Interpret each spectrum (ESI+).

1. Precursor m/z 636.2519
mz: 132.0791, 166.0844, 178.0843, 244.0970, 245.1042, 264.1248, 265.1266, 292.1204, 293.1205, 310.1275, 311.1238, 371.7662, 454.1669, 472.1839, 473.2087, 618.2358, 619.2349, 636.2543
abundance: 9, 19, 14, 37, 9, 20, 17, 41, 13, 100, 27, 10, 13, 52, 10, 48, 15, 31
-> Likely formula C27H41NO16 ([M+H]+, ion C27H42NO16+). Class: Organooxygen compounds. (p = 0.91). Observed at 32 s.
Assigned peaks: 244.0970: C14H14NO3+; 265.1266: C11H21O7+; 293.1205: C22H15N+•; 310.1275: C15H20NO6+; 454.1669: C18H30O13+•; 618.2358: C27H40NO15+ (H2O lost); 636.2543: precursor

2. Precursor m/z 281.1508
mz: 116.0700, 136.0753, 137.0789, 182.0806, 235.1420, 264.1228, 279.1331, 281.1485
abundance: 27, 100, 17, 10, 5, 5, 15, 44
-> Likely formula C14H20N2O4 ([M+H]+, ion C14H21N2O4+). Class: Carboxylic acids and derivatives. (p = 0.83). Observed at 42 s.
Assigned peaks: 116.0700: C5H10NO2+; 136.0753: C8H10NO+; 182.0806: C9H12NO3+ (C5H9NO lost); 264.1228: C14H18NO4+ (NH3 lost); 281.1485: precursor
Candidates for C14H20N2O4 [M+H]+, with the chance of each: Tyrosyl-Valine, CC(C)C(NC(=O)C(N)Cc1ccc(O)cc1)C(=O)O, p=0.11; CCCC(NC(=O)C(N)Cc1ccc(O)cc1)C(=O)O (in silico), p=0.05; none of these, p=0.84

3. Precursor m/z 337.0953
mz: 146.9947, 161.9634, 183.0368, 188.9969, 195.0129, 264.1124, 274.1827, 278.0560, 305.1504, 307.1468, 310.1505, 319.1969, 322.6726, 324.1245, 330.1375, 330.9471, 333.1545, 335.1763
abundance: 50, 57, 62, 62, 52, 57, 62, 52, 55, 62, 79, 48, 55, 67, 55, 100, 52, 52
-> Unknown. Observed at 166 s.

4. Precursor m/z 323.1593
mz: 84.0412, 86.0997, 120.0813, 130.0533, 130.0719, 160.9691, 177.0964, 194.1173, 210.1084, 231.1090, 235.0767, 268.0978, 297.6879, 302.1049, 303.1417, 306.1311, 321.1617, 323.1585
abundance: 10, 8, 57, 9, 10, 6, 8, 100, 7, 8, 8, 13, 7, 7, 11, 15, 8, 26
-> Likely formula C16H22N2O5 ([M+H]+, ion C16H23N2O5+). Class: Carboxylic acids and derivatives. (p = 0.98). Observed at 170 s.
Assigned peaks: 120.0813: C8H10N+; 194.1173: C11H16NO2+; 306.1311: C16H20NO5+ (NH3 lost); 323.1585: precursor
Candidates for C16H22N2O5 [M+H]+, with the chance of each: CCOC(=O)C(Cc1ccccc1)NC(=O)CCC(N)C(=O)O (in silico), p=0.11; none of these, p=0.89

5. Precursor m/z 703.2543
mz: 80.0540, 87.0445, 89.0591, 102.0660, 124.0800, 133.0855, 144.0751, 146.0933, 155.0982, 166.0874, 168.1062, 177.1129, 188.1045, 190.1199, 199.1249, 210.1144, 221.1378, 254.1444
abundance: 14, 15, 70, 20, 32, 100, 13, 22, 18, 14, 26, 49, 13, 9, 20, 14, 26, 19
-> Formula C32H36F2N6O10 ([M+H]+), rings plus double bonds: 17. No structure assigned. Observed at 263 s.
Assigned peaks: 87.0445: C4H7O2+; 89.0591: C4H9O2+; 102.0660: C3H8N3O+; 133.0855: C6H13O3+; 166.0874: C6H13FNO3+; 221.1378: C10H21O5+

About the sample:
Organism or sample type: Homo sapiens
Instrument: impact
Method: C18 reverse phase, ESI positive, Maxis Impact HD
Material: feces
Extract: ethanol-water (9:1)
Clinical group: healthy
Time: day 2
Project: Malawi Legume Study
